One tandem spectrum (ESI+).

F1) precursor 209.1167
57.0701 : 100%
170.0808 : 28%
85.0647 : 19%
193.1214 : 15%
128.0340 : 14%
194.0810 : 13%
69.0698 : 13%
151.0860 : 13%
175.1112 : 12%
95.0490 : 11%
Main product ions: 85.0647 C5H9O+, 69.0698 C5H9+, 57.0701 C4H9+. Ion formula C12H17O3+; adduct and structure open. Retention 130 s.

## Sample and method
Organism or sample type: Alternaria
Instrument: Q Exactive
Material: fungal culture extract
Extract: ethyl acetate
Method: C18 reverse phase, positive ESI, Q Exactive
Time: 3 weeks
Data set: Chemical and Genetic Fungal Diversity
